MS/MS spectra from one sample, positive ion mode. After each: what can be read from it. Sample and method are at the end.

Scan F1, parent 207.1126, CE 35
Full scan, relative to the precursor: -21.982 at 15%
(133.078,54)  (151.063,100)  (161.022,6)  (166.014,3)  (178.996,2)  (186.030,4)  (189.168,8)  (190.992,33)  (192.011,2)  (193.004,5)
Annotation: The ion is C11H15N2O2+. This ion alone may not settle the call. Confidence 0.94. Observed at 14.8 min.

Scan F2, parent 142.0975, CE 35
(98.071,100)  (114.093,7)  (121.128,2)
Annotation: The ion is C6H12N3O+. Confidence 0.96. Observed at 14.4 min.
Candidates for C6H11N3O [M+H]+, with the chance of each: 2-(3,5-dimethyl-1,2,4-triazol-1-yl)ethanol, Cc1nc(C)n(CCO)n1, p=0.18; 2-(5-amino-3-methylpyrazol-1-yl)ethanol, Cc1cc(N)n(CCO)n1, p=0.05; other, p=0.77

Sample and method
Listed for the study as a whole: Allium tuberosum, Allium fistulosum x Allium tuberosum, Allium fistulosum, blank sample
Acquired on: LTQ-FT (Thermo Fisher Scientific)
Sample: cultivar: Nissatonegi; organism: Allium fistulosum; tissue: leaf
Dataset: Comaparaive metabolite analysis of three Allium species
